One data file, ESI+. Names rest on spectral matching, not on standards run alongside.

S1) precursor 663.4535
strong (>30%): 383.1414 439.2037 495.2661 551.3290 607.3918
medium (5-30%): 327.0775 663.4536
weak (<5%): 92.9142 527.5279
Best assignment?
Level 2: Tris(2,4-di-tert-butylphenyl)phosphate | C42H63O4P | [M+H]+ | CC(C)(C)c1ccc(OP(=O)(Oc2ccc(C(C)(C)C)cc2C(C)(C)C)Oc2ccc(C(C)(C)C)cc2C(C)(C)C)c(C(C)(C)C)c1. Retention 11.6 min.
Peaks:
383.1414 C22H24O4P+
439.2037 C26H32O4P+
495.2661 C30H40O4P+
551.3290 C34H48O4P+
607.3918 C38H56O4P+ (loss of C4H8)
663.4536 C42H64O4P+ (precursor)

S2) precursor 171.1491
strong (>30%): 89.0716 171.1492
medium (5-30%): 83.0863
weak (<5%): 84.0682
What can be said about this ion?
Ion C9H19N2O+, likely [M+H]+ of C9H18N2O; structure open. Confidence 0.96. Retention 11.9 min.
Peaks:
83.0863 C6H11+ (loss of C3H8N2O)
89.0716 C3H9N2O+ (loss of C6H10)
171.1492 C9H19N2O+ (precursor)

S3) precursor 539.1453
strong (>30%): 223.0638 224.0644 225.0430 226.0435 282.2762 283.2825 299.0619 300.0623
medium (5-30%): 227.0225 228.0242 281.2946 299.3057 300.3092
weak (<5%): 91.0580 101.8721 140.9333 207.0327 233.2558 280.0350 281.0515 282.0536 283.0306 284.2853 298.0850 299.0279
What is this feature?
No annotation. Retention 11.7 min.

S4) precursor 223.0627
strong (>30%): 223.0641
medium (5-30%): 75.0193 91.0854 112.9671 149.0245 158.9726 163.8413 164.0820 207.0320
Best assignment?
Unassigned. Retention 11.5 min.

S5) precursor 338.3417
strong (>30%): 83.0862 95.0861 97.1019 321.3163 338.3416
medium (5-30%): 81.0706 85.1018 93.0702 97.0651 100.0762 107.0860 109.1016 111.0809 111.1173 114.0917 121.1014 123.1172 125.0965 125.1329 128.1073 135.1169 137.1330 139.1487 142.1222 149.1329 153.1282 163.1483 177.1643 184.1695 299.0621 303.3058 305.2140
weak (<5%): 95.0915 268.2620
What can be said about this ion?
Composition C22H44NO+; not identified further. Class: Fatty Acyls. Confidence 1.00. Retention 11.5 min.
Peaks:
81.0706 C6H9+
83.0862 C6H11+
85.1018 C6H13+
93.0702 C7H9+
95.0861 C7H11+
97.0651 C6H9O+
97.1019 C7H13+
100.0762 C5H10NO+
107.0860 C8H11+
109.1016 C8H13+
111.0809 C7H11O+
111.1173 C8H15+
114.0917 C6H12NO+
121.1014 C9H13+
123.1172 C9H15+
125.0965 C8H13O+
125.1329 C9H17+
128.1073 C7H14NO+
135.1169 C10H15+
137.1330 C10H17+
139.1487 C10H19+
142.1222 C8H16NO+
149.1329 C11H17+
153.1282 C10H17O+
163.1483 C12H19+
177.1643 C13H21+
184.1695 C11H22NO+
303.3058 C22H39+ (loss of H2O + NH3)
321.3163 C22H41O+ (loss of NH3)
338.3416 C22H44NO+ (precursor)

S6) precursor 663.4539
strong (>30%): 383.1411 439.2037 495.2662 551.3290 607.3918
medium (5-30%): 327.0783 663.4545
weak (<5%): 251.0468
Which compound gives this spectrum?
C42H63O4P, seen as [M+H]+. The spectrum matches Tris(2,4-di-tert-butylphenyl)phosphate, CC(C)(C)c1ccc(OP(=O)(Oc2ccc(C(C)(C)C)cc2C(C)(C)C)Oc2ccc(C(C)(C)C)cc2C(C)(C)C)c(C(C)(C)C)c1 (MSI level 2). Retention 11.4 min.
Peaks:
383.1411 C22H24O4P+
439.2037 C26H32O4P+
495.2662 C30H40O4P+
551.3290 C34H48O4P+
607.3918 C38H56O4P+ (loss of C4H8)
663.4545 C42H64O4P+ (precursor)

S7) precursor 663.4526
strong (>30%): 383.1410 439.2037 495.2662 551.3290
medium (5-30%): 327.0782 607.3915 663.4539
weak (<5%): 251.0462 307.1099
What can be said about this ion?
No confident match or formula. Retention 11.5 min.

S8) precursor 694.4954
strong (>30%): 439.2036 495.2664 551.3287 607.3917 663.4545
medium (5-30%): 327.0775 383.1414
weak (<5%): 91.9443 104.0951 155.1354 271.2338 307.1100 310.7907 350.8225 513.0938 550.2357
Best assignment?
Unknown. Retention 11.5 min.

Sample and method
Source given for the study: environmental samples
Instrument: Q Exactive
Preparation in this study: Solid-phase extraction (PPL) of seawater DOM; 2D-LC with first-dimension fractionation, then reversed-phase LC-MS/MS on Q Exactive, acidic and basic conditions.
Method: acidic mobile phase
Setting: surface seawater, pier
Material: seawater dissolved organic matter
Data set: 2D-DOM I
Keywords: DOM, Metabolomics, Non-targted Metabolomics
